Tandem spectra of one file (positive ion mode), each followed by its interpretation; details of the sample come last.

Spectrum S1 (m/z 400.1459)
70.0655=7 "C4H8N+" | 84.0809=21 "C5H10N+" | 110.0711=6 "C5H8N3+" | 136.0616=100 "C5H6N5+" | 268.1030=23
Annotation: Likely formula C15H21N5O8 ([M+H]+, ion C15H22N5O8+). Class: Purine nucleosides. Confidence 0.97. It comes off at 0.4 min.
Candidates for C15H21N5O8 [M+H]+, with the chance of each: Nc1ncnc2c1ncn2C1OC(COC2OC(CO)C(O)C2O)C(O)C1O, p=0.17; Nc1ncnc2c1ncn2C1OC(CO)C(O)C1OC1OC(CO)C(O)C1O, p=0.12; OCC1OC(Nc2ncnc3c2ncn3C2OC(CO)C(O)C2O)C(O)C1O, p=0.12; Nc1ncnc2c1ncn2C1OC(CO)C(OC2OC(CO)C(O)C2O)C1O, p=0.05; N=c1c2ncn(C3OC(CO)C(O)C3O)c2ncn1C1OC(CO)C(O)C1O, p=0.03; other, p=0.51

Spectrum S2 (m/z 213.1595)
70.0654=48 "C4H8N+" | 72.0810=53 "C4H10N+" | 86.0964=100 "C5H12N+" | 88.0755=6 "C4H10NO+" | 116.0705=6 "C5H10NO2+" | 168.0649=4 | 184.0967=44 | 185.1002=12 | 185.1641=6 "C10H21N2O+"
Annotation: Composition C11H21N2O2+; not identified further. Confidence 1.00. It comes off at 0.7 min.

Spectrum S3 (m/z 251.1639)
81.0699=24 "C6H9+" | 93.0699=19 "C7H9+" | 95.0853=19 "C7H11+" | 105.0698=18 "C8H9+" | 107.0852=34 "C8H11+" | 109.0647=34 "C7H9O+" | 109.1012=18 "C8H13+" | 119.0852=16 "C9H11+" | 133.1012=21 "C10H13+" | 145.1011=19 "C11H13+" | 173.1317=21 "C13H17+" | 187.1477=17 "C14H19+" | 191.1428=21 "C13H19O+" | 193.1225=16 "C12H17O2+" | 205.1585=22 "C14H21O+" | 207.1377=41 | 233.1536=28 "C15H21O2+" | 251.1634=100 "C15H23O3+ precursor"
Annotation: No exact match. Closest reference: artemisinin, CC1CCC2C(C)C(=O)OC3OC4(C)CCC1C32OO4 ([M+H-H2O]+ 265.1434), shifted by -13.9793 (+H2 -O). Ion formula C15H23O3+. The formula is firmer than the structure. It comes off at 2.3 min.

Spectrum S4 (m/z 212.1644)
54.9426=3 | 70.0653=42 "C4H8N+" | 81.0337=9 "C5H5O+" | 84.0809=7 "C5H10N+" | 100.0755=31 "C5H10NO+" | 116.0705=6 "C5H10NO2+" | 117.1596=4 | 124.0757=6 "C7H10NO+" | 212.1640=100 "C12H22NO2+ precursor"
Annotation: Best ion formula, uncertain: C12H22NO2+. Confidence 0.53. It comes off at 2.6 min.

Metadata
Species: Mus musculus
Acquired on: Q Exactive
Study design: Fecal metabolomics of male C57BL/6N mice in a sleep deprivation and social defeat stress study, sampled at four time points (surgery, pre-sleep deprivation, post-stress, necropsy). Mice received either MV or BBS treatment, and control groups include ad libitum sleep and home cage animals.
Sample metadata: treatment: BBS (control); time: necropsy; sleep: ad libitum; extract: methanol-water (1:1); material: stool; method: C18 reverse phase, positive mode, Q Exactive; latitude and longitude as deposited: 42.06 N, 87.67 W; strain: C57BL/6N
Dataset: ONR Primary - Stool
